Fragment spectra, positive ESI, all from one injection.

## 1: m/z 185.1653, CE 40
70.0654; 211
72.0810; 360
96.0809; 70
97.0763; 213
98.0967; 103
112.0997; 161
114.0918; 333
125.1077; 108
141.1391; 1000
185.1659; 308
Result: The ion is C10H21N2O+. Observed at 13 s.
Annotated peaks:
- 70.0654 = C4H8N+
- 72.0810 = C4H10N+
- 96.0809 = C6H10N+ loss of C4H11NO
- 97.0763 = C5H9N2+ loss of C5H12O
- 98.0967 = C6H12N+ loss of C4H9NO
- 114.0918 = C6H12NO+ loss of C4H9N
- 125.1077 = C7H13N2+ loss of C3H8O
- 141.1391 = C8H17N2+ loss of C2H4O
- 185.1659 = C10H21N2O+ precursor

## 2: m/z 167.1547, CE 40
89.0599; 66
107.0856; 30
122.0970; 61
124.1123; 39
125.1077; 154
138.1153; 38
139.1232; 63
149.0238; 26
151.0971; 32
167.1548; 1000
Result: The ion is C10H19N2+. Observed at 13 s.
Annotated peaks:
- 107.0856 = C8H11+ loss of C2H8N2
- 122.0970 = C8H12N+ loss of C2H7N
- 124.1123 = C8H14N+ loss of C2H5N
- 125.1077 = C7H13N2+ loss of C3H6
- 139.1232 = C8H15N2+ loss of C2H4
- 167.1548 = C10H19N2+ precursor

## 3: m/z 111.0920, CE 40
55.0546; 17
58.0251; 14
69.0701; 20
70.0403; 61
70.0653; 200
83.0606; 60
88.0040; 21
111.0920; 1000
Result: The ion is C6H11N2+. Observed at 14 s.
Annotated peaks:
- 55.0546 = C4H7+ loss of C2H4N2
- 69.0701 = C5H9+ loss of CH2N2
- 70.0653 = C4H8N+ loss of C2H3N
- 83.0606 = C4H7N2+ loss of C2H4
- 111.0920 = C6H11N2+ precursor

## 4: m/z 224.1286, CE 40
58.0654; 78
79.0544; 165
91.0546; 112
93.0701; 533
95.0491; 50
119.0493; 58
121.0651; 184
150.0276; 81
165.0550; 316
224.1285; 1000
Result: The ion is C12H18NO3+. Observed at 14 s.
Annotated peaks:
- 58.0654 = C3H8N+
- 79.0544 = C6H7+
- 91.0546 = C7H7+
- 93.0701 = C7H9+
- 95.0491 = C6H7O+
- 119.0493 = C8H7O+
- 121.0651 = C8H9O+
- 165.0550 = C9H9O3+ loss of C3H9N
- 224.1285 = C12H18NO3+ precursor
Structure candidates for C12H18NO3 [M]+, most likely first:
- tyrosine betaine, C[N+](C)(C)C(Cc1ccc(O)cc1)C(=O)O 0.10
- C[N+](C)(C)CC(OC(=O)O)c1ccccc1 (in silico) 0.05
- something else 0.85

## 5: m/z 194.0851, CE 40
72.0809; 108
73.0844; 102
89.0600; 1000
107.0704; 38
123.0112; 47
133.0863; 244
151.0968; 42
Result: The ion is C7H16NO3S+. Observed at 15 s.
Annotated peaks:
- 72.0809 = C4H10N+
- 89.0600 = C4H9O2+
- 123.0112 = C3H7O3S+ loss of C4H9N
- 133.0863 = C6H13O3+ loss of CH3NS

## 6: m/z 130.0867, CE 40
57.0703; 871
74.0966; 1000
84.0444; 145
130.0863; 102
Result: C6H12NO2+; most likely C6H11NO2 as [M+H]+. No structure assigned. Observed at 15 s.
Annotated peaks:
- 57.0703 = C4H9+ loss of C2H3NO2
- 74.0966 = C4H12N+ loss of C2O2
- 84.0444 = C4H6NO+ loss of C2H6O
- 130.0863 = C6H12NO2+ precursor
Structure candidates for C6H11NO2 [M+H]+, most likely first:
- Pipecolic acid, O=C(O)C1CCCCN1 0.38
- N-(2-methylpropyl)-2-oxoacetamide, CC(C)CNC(=O)C=O 0.04
- something else 0.58

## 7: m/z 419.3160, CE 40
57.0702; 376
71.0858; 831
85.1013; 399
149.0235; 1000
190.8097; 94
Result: The ion is C26H43O4+. Observed at 16 s.
Annotated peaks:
- 57.0702 = C4H9+
- 71.0858 = C5H11+
- 85.1013 = C6H13+
- 149.0235 = C8H5O3+

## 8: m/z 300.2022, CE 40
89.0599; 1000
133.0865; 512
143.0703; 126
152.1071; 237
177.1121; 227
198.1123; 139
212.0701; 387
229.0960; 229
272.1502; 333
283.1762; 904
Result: The ion is C12H30NO7+. Class: Organooxygen compounds. Observed at 17 s.
Annotated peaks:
- 89.0599 = C4H9O2+
- 133.0865 = C6H13O3+
- 143.0703 = C7H11O3+
- 152.1071 = C9H14NO+
- 198.1123 = C10H16NO3+
- 283.1762 = C12H27O7+ loss of NH3

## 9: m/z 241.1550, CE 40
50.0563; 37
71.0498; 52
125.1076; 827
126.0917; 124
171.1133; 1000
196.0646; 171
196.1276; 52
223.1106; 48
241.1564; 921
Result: The ion is C12H21N2O3+. Class: Carboxylic acids and derivatives. Observed at 17 s.
Annotated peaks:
- 71.0498 = C4H7O+
- 125.1076 = C7H13N2+
- 126.0917 = C7H12NO+
- 171.1133 = C8H15N2O2+ loss of C4H6O
- 241.1564 = C12H21N2O3+ precursor

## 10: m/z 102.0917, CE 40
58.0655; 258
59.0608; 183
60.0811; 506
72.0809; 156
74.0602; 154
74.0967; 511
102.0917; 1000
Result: The ion is C5H12NO+. Observed at 18 s.
Annotated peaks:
- 58.0655 = C3H8N+ loss of C2H4O
- 60.0811 = C3H10N+ loss of C2H2O
- 72.0809 = C4H10N+ loss of CH2O
- 74.0602 = C3H8NO+ loss of C2H4
- 74.0967 = C4H12N+ loss of CO
- 102.0917 = C5H12NO+ precursor

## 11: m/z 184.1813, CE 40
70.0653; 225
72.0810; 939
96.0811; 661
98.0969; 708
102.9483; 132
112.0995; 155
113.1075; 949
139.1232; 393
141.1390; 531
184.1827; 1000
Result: The ion is C10H22N3+. Observed at 19 s.
Annotated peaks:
- 70.0653 = C4H8N+
- 72.0810 = C4H10N+
- 96.0811 = C6H10N+ loss of C4H12N2
- 98.0969 = C6H12N+ loss of C4H10N2
- 113.1075 = C6H13N2+ loss of C4H9N
- 139.1232 = C8H15N2+ loss of C2H7N
- 141.1390 = C8H17N2+ loss of C2H5N
- 184.1827 = C10H22N3+ precursor
Structure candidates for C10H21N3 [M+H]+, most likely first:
- N'-(3,4,5,6-tetrahydro-2H-azepin-7-yl)butane-1,4-diamine, NCCCCNC1=NCCCCC1 0.17
- something else 0.83

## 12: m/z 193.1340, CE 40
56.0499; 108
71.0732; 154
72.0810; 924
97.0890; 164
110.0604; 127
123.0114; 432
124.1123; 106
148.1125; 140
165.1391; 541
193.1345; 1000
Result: The ion is C11H17N2O+. Observed at 20 s.
Annotated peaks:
- 56.0499 = C3H6N+
- 72.0810 = C4H10N+
- 110.0604 = C6H8NO+ loss of C5H9N
- 124.1123 = C8H14N+ loss of C3H3NO
- 148.1125 = C10H14N+ loss of CH3NO
- 165.1391 = C10H17N2+ loss of CO
- 193.1345 = C11H17N2O+ precursor

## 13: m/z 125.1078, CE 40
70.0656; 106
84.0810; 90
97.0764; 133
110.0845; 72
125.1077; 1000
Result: The ion is C7H13N2+. Observed at 20 s.
Annotated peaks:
- 70.0656 = C4H8N+ loss of C3H5N
- 84.0810 = C5H10N+ loss of C2H3N
- 97.0764 = C5H9N2+ loss of C2H4
- 125.1077 = C7H13N2+ precursor

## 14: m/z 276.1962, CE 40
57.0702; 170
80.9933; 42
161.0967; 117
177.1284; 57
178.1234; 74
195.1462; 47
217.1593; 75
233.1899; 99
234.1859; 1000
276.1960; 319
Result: The ion is C17H26NO2+. Observed at 21 s.
Annotated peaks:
- 57.0702 = C4H9+
- 161.0967 = C11H13O+
- 177.1284 = C12H17O+ loss of C5H9NO
- 178.1234 = C11H16NO+ loss of C6H10O
- 217.1593 = C15H21O+ loss of C2H5NO
- 233.1899 = C16H25O+ loss of HNCO
- 234.1859 = C15H24NO+ loss of C2H2O
- 276.1960 = C17H26NO2+ precursor
Structure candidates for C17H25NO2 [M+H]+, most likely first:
- CC(C)(C)c1cc(C2CC(=O)N2)cc(C(C)(C)C)c1O (in silico) 0.10
- 3-(3,5-ditert-butyl-2-hydroxyphenyl)prop-2-enamide, CC(C)(C)c1cc(C=CC(N)=O)c(O)c(C(C)(C)C)c1 0.03
- something else 0.87

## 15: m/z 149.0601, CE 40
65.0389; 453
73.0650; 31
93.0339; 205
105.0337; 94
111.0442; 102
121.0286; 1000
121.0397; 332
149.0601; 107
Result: The ion is C9H9O2+. Observed at 21 s.
Annotated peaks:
- 65.0389 = C5H5+ loss of C4H4O2
- 93.0339 = C6H5O+ loss of C3H4O
- 105.0337 = C7H5O+ loss of C2H4O
- 111.0442 = C6H7O2+ loss of C3H2
- 121.0286 = C7H5O2+ loss of C2H4
- 149.0601 = C9H9O2+ precursor
Structure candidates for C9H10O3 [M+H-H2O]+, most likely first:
- Ethyl salicylate, CCOC(=O)c1ccccc1O 0.20
- 2-Ethoxybenzoic acid, CCOc1ccccc1C(=O)O 0.03
- something else 0.77

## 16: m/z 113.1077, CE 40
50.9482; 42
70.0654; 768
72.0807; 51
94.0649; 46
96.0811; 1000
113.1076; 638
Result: The ion is C6H13N2+. Observed at 21 s.
Annotated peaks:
- 70.0654 = C4H8N+ loss of C2H5N
- 72.0807 = C4H10N+ loss of C2H3N
- 96.0811 = C6H10N+ loss of NH3
- 113.1076 = C6H13N2+ precursor

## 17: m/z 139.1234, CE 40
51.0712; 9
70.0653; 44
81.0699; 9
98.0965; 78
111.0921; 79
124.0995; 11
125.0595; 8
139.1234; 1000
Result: The ion is C8H15N2+. Observed at 22 s.
Annotated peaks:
- 70.0653 = C4H8N+ loss of C4H7N
- 81.0699 = C6H9+ loss of C2H6N2
- 98.0965 = C6H12N+ loss of C2H3N
- 111.0921 = C6H11N2+ loss of C2H4
- 139.1234 = C8H15N2+ precursor

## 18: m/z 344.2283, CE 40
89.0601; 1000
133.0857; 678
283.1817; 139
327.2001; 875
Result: heptaethylene glycol, OCCOCCOCCOCCOCCOCCOCCO or a close isomer (C14H30O8, [M+NH4]+). Observed at 22 s.
Annotated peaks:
- 89.0601 = C4H9O2+
- 133.0857 = C6H13O3+
Structure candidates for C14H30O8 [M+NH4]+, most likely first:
- heptaethylene glycol, OCCOCCOCCOCCOCCOCCOCCO 0.47
- something else 0.53

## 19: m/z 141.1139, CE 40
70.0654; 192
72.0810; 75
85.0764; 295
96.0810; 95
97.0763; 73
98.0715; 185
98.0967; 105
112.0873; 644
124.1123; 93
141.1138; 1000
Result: C6H13N4+; most likely C6H12N4 as [M+H]+. No structure assigned. Observed at 23 s.
Annotated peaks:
- 70.0654 = C4H8N+ loss of C2H5N3
- 72.0810 = C4H10N+ loss of C2H3N3
- 85.0764 = C4H9N2+ loss of C2H4N2
- 97.0763 = C5H9N2+ loss of CH4N2
- 98.0715 = C4H8N3+ loss of C2H5N
- 112.0873 = C5H10N3+ loss of CH3N
- 141.1138 = C6H13N4+ precursor
Structure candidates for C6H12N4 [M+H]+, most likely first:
- Methenamine, C1N2CN3CN1CN(C2)C3 0.30
- 1,3,5,7-tetrazatricyclo[5.1.1.13,5]decane, C1N2CN1CN1CN(C1)C2 0.07
- 1,2,3,4,5,6,7,8-octahydropyrazino[2,3-b]pyrazine, C1CNC2=C(N1)NCCN2 0.06
- something else 0.57

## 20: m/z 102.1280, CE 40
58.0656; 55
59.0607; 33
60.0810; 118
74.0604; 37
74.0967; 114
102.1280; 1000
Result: The ion is C6H16N+. Observed at 23 s.
Annotated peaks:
- 58.0656 = C3H8N+ loss of C3H8
- 60.0810 = C3H10N+ loss of C3H6
- 74.0967 = C4H12N+ loss of C2H4
- 102.1280 = C6H16N+ precursor

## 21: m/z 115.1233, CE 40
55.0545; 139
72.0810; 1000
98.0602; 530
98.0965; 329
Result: The ion is C6H15N2+. Observed at 24 s.
Annotated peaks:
- 55.0545 = C4H7+ loss of C2H8N2
- 72.0810 = C4H10N+ loss of C2H5N
- 98.0965 = C6H12N+ loss of NH3

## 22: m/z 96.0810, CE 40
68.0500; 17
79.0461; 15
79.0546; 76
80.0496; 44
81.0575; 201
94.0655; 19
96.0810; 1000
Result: The ion is C6H10N+. Observed at 24 s.
Annotated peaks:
- 68.0500 = C4H6N+ loss of C2H4
- 79.0546 = C6H7+ loss of NH3
- 80.0496 = C5H6N+ loss of CH4
- 96.0810 = C6H10N+ precursor

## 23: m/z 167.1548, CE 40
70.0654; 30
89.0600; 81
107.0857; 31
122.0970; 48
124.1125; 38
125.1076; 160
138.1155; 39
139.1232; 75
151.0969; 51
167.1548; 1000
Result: The ion is C10H19N2+. Observed at 24 s.
Annotated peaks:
- 70.0654 = C4H8N+ loss of C6H11N
- 107.0857 = C8H11+ loss of C2H8N2
- 122.0970 = C8H12N+ loss of C2H7N
- 124.1125 = C8H14N+ loss of C2H5N
- 125.1076 = C7H13N2+ loss of C3H6
- 139.1232 = C8H15N2+ loss of C2H4
- 167.1548 = C10H19N2+ precursor

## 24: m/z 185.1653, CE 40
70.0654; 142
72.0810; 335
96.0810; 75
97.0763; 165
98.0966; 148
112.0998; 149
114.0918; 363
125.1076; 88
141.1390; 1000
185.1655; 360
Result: The ion is C10H21N2O+. Observed at 24 s.
Annotated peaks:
- 70.0654 = C4H8N+
- 72.0810 = C4H10N+
- 96.0810 = C6H10N+ loss of C4H11NO
- 97.0763 = C5H9N2+ loss of C5H12O
- 98.0966 = C6H12N+ loss of C4H9NO
- 114.0918 = C6H12NO+ loss of C4H9N
- 125.1076 = C7H13N2+ loss of C3H8O
- 141.1390 = C8H17N2+ loss of C2H4O
- 185.1655 = C10H21N2O+ precursor

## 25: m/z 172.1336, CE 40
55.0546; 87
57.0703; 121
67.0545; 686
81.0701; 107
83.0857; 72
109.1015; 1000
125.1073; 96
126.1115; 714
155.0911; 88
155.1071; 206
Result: The ion is C9H18NO2+. Observed at 25 s.
Annotated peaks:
- 55.0546 = C4H7+
- 57.0703 = C4H9+
- 67.0545 = C5H7+
- 81.0701 = C6H9+ loss of C3H9NO2
- 83.0857 = C6H11+ loss of C3H7NO2
- 109.1015 = C8H13+ loss of CH5NO2
- 155.1071 = C9H15O2+ loss of NH3

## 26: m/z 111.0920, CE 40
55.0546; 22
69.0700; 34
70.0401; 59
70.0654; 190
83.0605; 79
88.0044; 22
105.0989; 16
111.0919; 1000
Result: The ion is C6H11N2+. Observed at 25 s.
Annotated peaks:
- 55.0546 = C4H7+ loss of C2H4N2
- 69.0700 = C5H9+ loss of CH2N2
- 70.0654 = C4H8N+ loss of C2H3N
- 83.0605 = C4H7N2+ loss of C2H4
- 111.0919 = C6H11N2+ precursor

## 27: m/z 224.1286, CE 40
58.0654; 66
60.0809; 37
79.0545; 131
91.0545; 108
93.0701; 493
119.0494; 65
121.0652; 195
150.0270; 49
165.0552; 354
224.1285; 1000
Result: The ion is C12H18NO3+. Observed at 25 s.
Annotated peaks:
- 58.0654 = C3H8N+
- 60.0809 = C3H10N+
- 79.0545 = C6H7+
- 91.0545 = C7H7+
- 93.0701 = C7H9+
- 119.0494 = C8H7O+
- 121.0652 = C8H9O+
- 165.0552 = C9H9O3+ loss of C3H9N
- 224.1285 = C12H18NO3+ precursor
Structure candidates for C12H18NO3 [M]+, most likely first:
- tyrosine betaine, C[N+](C)(C)C(Cc1ccc(O)cc1)C(=O)O 0.10
- C[N+](C)(C)CC(OC(=O)O)c1ccccc1 (in silico) 0.05
- something else 0.85

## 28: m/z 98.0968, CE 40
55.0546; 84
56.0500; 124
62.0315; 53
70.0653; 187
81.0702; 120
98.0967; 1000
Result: The ion is C6H12N+. Observed at 26 s.
Annotated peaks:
- 55.0546 = C4H7+ loss of C2H5N
- 56.0500 = C3H6N+ loss of C3H6
- 70.0653 = C4H8N+ loss of C2H4
- 81.0702 = C6H9+ loss of NH3
- 98.0967 = C6H12N+ precursor

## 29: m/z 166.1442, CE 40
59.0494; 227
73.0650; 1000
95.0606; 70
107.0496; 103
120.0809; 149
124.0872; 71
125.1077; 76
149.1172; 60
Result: C7H20NO3+; most likely C7H16O3 as [M+NH4]+. No structure assigned. Observed at 26 s.
Annotated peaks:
- 59.0494 = C3H7O+
- 73.0650 = C4H9O+ loss of C3H11NO2
- 149.1172 = C7H17O3+ loss of NH3
Structure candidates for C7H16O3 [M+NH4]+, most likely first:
- 1-(1-methoxypropan-2-yloxy)propan-2-ol, COCC(C)OCC(C)O 0.09
- 1-(2-methoxypropoxy)propan-2-ol, COC(C)COCC(C)O 0.04
- 2-(1-methoxypropan-2-yloxy)propan-1-ol, COCC(C)OC(C)CO 0.04
- 1-ethoxy-2-(2-methoxyethoxy)ethane, CCOCCOCCOC 0.03
- something else 0.80

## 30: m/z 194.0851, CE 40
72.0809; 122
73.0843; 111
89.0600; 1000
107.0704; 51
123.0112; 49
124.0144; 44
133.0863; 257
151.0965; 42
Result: The ion is C7H16NO3S+. Observed at 26 s.
Annotated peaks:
- 72.0809 = C4H10N+
- 89.0600 = C4H9O2+
- 107.0704 = C4H11O3+ loss of C3H5NS
- 123.0112 = C3H7O3S+ loss of C4H9N
- 133.0863 = C6H13O3+ loss of CH3NS

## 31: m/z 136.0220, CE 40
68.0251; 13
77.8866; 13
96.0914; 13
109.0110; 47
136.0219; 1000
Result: The ion is C7H6NS+. Observed at 27 s.
Annotated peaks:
- 109.0110 = C6H5S+ loss of HCN
- 136.0219 = C7H6NS+ precursor

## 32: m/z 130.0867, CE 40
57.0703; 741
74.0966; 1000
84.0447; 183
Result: C6H12NO2+; most likely C6H11NO2 as [M+H]+. No structure assigned. Observed at 27 s.
Annotated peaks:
- 57.0703 = C4H9+ loss of C2H3NO2
- 74.0966 = C4H12N+ loss of C2O2
- 84.0447 = C4H6NO+ loss of C2H6O
Structure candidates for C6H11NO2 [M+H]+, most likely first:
- Pipecolic acid, O=C(O)C1CCCCN1 0.38
- N-(2-methylpropyl)-2-oxoacetamide, CC(C)CNC(=O)C=O 0.04
- something else 0.58

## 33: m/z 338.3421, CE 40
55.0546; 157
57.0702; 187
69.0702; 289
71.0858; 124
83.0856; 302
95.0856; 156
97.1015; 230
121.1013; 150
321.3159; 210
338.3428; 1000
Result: Tentative: FA 22:1 amide (C22H43NO, [M+H]+). Double-bond position and branching are not determined. Observed at 28 s.
Annotated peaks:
- 55.0546 = C4H7+
- 57.0702 = C4H9+
- 69.0702 = C5H9+
- 71.0858 = C5H11+
- 83.0856 = C6H11+
- 95.0856 = C7H11+
- 97.1015 = C7H13+
- 121.1013 = C9H13+
- 321.3159 = C22H41O+ loss of NH3
- 338.3428 = C22H44NO+ precursor

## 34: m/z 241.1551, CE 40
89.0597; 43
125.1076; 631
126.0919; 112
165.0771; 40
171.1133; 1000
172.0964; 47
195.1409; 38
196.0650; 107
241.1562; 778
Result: The ion is C12H21N2O3+. Observed at 29 s.
Annotated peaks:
- 125.1076 = C7H13N2+
- 126.0919 = C7H12NO+
- 171.1133 = C8H15N2O2+ loss of C4H6O
- 172.0964 = C8H14NO3+ loss of C4H7N
- 241.1562 = C12H21N2O3+ precursor

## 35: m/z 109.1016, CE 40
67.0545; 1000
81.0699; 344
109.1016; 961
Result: The ion is C8H13+. Observed at 29 s.
Annotated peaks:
- 67.0545 = C5H7+ loss of C3H6
- 81.0699 = C6H9+ loss of C2H4
- 109.1016 = C8H13+ precursor

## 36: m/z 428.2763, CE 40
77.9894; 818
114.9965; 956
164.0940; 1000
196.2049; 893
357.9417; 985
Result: No annotation. Observed at 29 s.

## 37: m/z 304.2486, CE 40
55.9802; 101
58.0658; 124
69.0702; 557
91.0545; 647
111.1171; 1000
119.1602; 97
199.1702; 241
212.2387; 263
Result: The ion is C16H34NO4+. Class: Carboxylic acids and derivatives. Observed at 29 s.
Annotated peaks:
- 69.0702 = C5H9+
- 91.0545 = C7H7+
- 111.1171 = C8H15+
- 199.1702 = C12H23O2+
- 212.2387 = C14H30N+ loss of C2H4O4

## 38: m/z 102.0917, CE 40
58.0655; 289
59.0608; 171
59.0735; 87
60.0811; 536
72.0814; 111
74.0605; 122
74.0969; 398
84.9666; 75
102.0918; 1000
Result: The ion is C5H12NO+. Observed at 30 s.
Annotated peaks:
- 58.0655 = C3H8N+ loss of C2H4O
- 60.0811 = C3H10N+ loss of C2H2O
- 72.0814 = C4H10N+ loss of CH2O
- 74.0605 = C3H8NO+ loss of C2H4
- 74.0969 = C4H12N+ loss of CO
- 102.0918 = C5H12NO+ precursor

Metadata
Instrument: Thermo Q Exactive HF-X Orbitrap
Run type: pooled QC
Method: positive ion data-dependent MS/MS
Sample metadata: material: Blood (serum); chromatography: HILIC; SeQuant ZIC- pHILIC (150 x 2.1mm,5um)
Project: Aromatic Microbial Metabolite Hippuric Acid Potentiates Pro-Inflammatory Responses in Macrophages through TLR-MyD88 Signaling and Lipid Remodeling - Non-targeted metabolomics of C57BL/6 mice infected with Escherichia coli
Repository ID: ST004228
